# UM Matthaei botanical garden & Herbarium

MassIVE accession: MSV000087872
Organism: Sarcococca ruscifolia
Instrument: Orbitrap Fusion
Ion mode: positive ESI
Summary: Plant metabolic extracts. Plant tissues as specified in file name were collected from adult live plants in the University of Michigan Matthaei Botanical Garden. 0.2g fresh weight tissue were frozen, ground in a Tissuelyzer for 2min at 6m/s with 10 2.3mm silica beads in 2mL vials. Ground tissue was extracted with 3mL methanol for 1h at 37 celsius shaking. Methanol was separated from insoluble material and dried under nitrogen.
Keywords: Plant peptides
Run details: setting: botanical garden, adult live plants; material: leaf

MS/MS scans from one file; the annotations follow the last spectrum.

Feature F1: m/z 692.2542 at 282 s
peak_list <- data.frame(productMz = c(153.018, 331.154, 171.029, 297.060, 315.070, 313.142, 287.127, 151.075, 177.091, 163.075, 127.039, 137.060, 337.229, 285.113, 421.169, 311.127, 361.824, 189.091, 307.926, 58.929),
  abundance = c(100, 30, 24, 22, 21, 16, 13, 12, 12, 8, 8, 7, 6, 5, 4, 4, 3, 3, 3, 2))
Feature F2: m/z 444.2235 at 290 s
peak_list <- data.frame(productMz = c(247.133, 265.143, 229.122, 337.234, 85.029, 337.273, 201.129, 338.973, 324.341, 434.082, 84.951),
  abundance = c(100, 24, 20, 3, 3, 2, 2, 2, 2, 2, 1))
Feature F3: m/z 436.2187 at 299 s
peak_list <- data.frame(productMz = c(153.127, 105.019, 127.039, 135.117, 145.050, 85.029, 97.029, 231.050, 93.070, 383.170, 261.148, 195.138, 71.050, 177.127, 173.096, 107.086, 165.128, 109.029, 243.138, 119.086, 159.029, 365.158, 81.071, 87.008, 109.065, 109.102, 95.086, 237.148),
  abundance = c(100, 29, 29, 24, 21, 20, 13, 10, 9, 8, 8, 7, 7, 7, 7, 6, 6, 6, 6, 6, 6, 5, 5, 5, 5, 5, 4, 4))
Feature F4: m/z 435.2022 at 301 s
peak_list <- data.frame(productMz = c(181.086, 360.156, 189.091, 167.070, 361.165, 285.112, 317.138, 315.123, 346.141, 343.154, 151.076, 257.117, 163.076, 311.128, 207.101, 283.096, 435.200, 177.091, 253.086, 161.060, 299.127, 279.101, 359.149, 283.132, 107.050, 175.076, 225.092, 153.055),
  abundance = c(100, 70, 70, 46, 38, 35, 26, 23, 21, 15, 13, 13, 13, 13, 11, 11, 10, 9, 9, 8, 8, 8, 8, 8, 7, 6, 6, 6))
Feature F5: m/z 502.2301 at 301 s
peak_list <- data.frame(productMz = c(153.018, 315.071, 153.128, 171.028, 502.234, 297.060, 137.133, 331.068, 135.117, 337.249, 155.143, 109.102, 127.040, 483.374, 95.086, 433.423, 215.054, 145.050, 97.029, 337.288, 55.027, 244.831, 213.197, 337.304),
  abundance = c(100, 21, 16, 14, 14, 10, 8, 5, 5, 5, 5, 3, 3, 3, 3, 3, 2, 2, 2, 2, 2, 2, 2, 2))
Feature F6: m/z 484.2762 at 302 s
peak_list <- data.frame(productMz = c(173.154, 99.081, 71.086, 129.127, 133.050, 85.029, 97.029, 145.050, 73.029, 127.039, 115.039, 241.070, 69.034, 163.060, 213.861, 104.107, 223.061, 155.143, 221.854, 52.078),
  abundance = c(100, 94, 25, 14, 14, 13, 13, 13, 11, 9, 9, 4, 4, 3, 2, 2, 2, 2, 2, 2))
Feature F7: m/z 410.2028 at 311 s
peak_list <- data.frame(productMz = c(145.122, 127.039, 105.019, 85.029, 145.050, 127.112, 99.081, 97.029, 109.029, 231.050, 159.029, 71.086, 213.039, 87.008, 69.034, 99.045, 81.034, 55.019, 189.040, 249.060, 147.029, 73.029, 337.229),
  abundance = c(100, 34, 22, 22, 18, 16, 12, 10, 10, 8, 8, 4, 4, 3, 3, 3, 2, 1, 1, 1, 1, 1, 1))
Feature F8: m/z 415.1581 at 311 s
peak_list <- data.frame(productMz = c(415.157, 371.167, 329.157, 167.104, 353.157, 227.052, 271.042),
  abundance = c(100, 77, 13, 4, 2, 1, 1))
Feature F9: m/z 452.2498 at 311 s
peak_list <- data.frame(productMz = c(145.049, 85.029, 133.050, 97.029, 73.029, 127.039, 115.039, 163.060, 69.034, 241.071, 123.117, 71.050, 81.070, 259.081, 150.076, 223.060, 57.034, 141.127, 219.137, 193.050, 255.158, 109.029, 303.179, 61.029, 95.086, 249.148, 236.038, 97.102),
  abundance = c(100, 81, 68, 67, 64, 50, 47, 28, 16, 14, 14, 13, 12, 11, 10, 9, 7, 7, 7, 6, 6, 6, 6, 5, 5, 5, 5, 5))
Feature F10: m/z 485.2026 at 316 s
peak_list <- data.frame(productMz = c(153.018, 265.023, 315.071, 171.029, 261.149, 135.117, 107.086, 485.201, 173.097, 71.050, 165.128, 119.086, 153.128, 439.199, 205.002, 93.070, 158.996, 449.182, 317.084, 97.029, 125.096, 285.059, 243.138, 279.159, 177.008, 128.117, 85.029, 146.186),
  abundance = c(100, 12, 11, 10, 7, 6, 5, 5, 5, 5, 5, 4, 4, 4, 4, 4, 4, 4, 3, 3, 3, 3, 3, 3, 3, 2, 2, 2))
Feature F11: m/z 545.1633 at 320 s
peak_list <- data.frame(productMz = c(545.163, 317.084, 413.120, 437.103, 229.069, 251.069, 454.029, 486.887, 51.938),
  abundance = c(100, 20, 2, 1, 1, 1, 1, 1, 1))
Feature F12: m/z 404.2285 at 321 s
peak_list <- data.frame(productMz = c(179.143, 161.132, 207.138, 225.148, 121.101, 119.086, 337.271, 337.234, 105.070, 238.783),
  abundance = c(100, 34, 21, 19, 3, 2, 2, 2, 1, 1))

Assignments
F1 (692.2542): Ion C33H42NO15+, likely [M+NH4]+ of C33H38O15; structure open. Class: 2-arylbenzofuran flavonoids.
Peaks:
331.154 = C19H23O5+
315.070 = C13H15O9+
311.127 = C19H19O4+
297.060 = C13H13O8+
287.127 = C17H19O4+
285.113 = C17H17O4+
177.091 = C11H13O2+
171.029 = C7H7O5+
163.075 = C10H11O2+
153.018 = C7H5O4+
151.075 = C9H11O2+
137.060 = C8H9O2+
127.039 = C6H7O3+
F2 (444.2235): Ion C21H34NO9+, likely [M+NH4]+ of C21H30O9; structure open. (p = 1.00).
Peaks:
265.143 = C15H21O4+
247.133 = C15H19O3+
229.122 = C15H17O2+
F3 (436.2187): Ion C19H34NO10+, likely [M+NH4]+ of C19H30O10; structure open.
Peaks:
383.170 = C19H27O8+ loss of 2 H2O + NH3
261.148 = C16H21O3+
243.138 = C16H19O2+
237.148 = C14H21O3+
231.050 = C9H11O7+
195.138 = C12H19O2+
177.127 = C12H17O+
173.096 = C12H13O+
165.128 = C11H17O+
159.029 = C6H7O5+
153.127 = C10H17O+
145.050 = C6H9O4+
135.117 = C10H15+
127.039 = C6H7O3+
119.086 = C9H11+
109.102 = C8H13+
109.065 = C7H9O+
109.029 = C6H5O2+
107.086 = C8H11+
105.019 = C3H5O4+
97.029 = C5H5O2+
95.086 = C7H11+
93.070 = C7H9+
87.008 = C3H3O3+
85.029 = C4H5O2+
81.071 = C6H9+
71.050 = C4H7O+
F4 (435.2022): The ion is C23H31O8+. (p = 0.99).
Peaks:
435.200 = precursor
361.165 = C20H25O6+ loss of C3H6O2
360.156 = C20H24O6+•
359.149 = C20H23O6+ loss of C3H8O2
346.141 = C19H22O6+•
343.154 = C20H23O5+ loss of C3H8O3
317.138 = C18H21O5+
315.123 = C18H19O5+
299.127 = C18H19O4+
285.112 = C17H17O4+
257.117 = C16H17O3+
225.092 = C15H13O2+
207.101 = C12H15O3+
189.091 = C12H13O2+
181.086 = C10H13O3+
177.091 = C11H13O2+
175.076 = C11H11O2+
167.070 = C9H11O3+
163.076 = C10H11O2+
161.060 = C10H9O2+
153.055 = C8H9O3+
151.076 = C9H11O2+
107.050 = C7H7O+
F5 (502.2301): Ion C23H36NO11+, likely [M+NH4]+ of C23H32O11; structure open.
Chance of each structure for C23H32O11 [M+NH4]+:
CC1(C)OC2(C)CCC1CC2OC1OC(COC(=O)c2cc(O)c(O)c(O)c2)C(O)C(O)C1O (24%)
CC(C)(O)C1CC=C(COC2OC(COC(=O)c3cc(O)c(O)c(O)c3)C(O)C(O)C2O)CC1 (5%)
not listed (71%)
Peaks:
502.234 = precursor
315.071 = C13H15O9+
297.060 = C13H13O8+
171.028 = C7H7O5+
155.143 = C10H19O+
153.128 = C10H17O+
153.018 = C7H5O4+
137.133 = C10H17+
135.117 = C10H15+
F6 (484.2762): Ion C21H42NO11+, likely [M+NH4]+ of C21H38O11; structure open. Class: Fatty Acyls.
Peaks:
173.154 = C10H21O2+
145.050 = C6H9O4+
133.050 = C5H9O4+
129.127 = C8H17O+
127.039 = C6H7O3+
115.039 = C5H7O3+
99.081 = C6H11O+
97.029 = C5H5O2+
85.029 = C4H5O2+
73.029 = C3H5O2+
71.086 = C5H11+
F7 (410.2028): Ion C17H32NO10+, likely [M+NH4]+ of C17H28O10; structure open. (p = 0.99).
Chance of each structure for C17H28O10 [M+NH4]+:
CCCCCC(=O)CCOC1OC(COC(=O)CC(=O)O)C(O)C(O)C1O (in silico) (21%)
not listed (79%)
Peaks:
159.029 = C6H7O5+
145.122 = C8H17O2+
145.050 = C6H9O4+
127.112 = C8H15O+
127.039 = C6H7O3+
109.029 = C6H5O2+
105.019 = C3H5O4+
99.081 = C6H11O+
97.029 = C5H5O2+
85.029 = C4H5O2+
F8 (415.1581): Ion C17H28NaO10+, likely [M+Na]+ of C17H28O10; structure open. (p = 0.98).
Peaks:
415.157 = precursor
371.167 = C16H28NaO8+ loss of CO2
329.157 = C14H26NaO7+ loss of C3H2O3
167.104 = C8H16NaO2+
F9 (452.2498): Ion C20H38NO10+, likely [M+NH4]+ of C20H34O10; structure open. (p = 0.99).
Peaks:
241.071 = C11H13O6+
223.060 = C11H11O5+
193.050 = C10H9O4+
163.060 = C6H11O5+
150.076 = C5H12NO4+
145.049 = C6H9O4+
141.127 = C9H17O+
133.050 = C5H9O4+
127.039 = C6H7O3+
123.117 = C9H15+
115.039 = C5H7O3+
109.029 = C6H5O2+
97.102 = C7H13+
97.029 = C5H5O2+
95.086 = C7H11+
85.029 = C4H5O2+
81.070 = C6H9+
73.029 = C3H5O2+
71.050 = C4H7O+
69.034 = C4H5O+
61.029 = C2H5O2+
57.034 = C3H5O+
F10 (485.2026): The ion is C23H33O11+. (p = 1.00).
Peaks:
485.201 = precursor
315.071 = C13H15O9+
261.149 = C16H21O3+
173.097 = C12H13O+
171.029 = C7H7O5+
165.128 = C11H17O+
153.128 = C10H17O+
153.018 = C7H5O4+
135.117 = C10H15+
119.086 = C9H11+
107.086 = C8H11+
71.050 = C4H7O+
F11 (545.1633): Ion C25H30NaO12+, likely [M+Na]+ of C25H30O12; structure open. (p = 1.00).
Peaks:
545.163 = precursor
413.120 = C20H22NaO8+
317.084 = C11H18NaO9+
251.069 = C14H12NaO3+
229.069 = C8H14NaO6+
F12 (404.2285): Ion C19H34NO8+, likely [M+NH4]+ of C19H30O8; structure open. (p = 0.85).
Chance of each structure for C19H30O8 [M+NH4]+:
CC1=C(C=CC(C)OC2OC(CO)C(O)C(O)C2O)C(C)(C)CC(O)C1=O (8%)
C=C1CCC2C(C)CCC(C(=O)O)C2C1OC1OC(CO)C(O)C(O)C1O (in silico) (6%)
not listed (86%)
Peaks:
225.148 = C13H21O3+
207.138 = C13H19O2+
179.143 = C12H19O+
161.132 = C12H17+
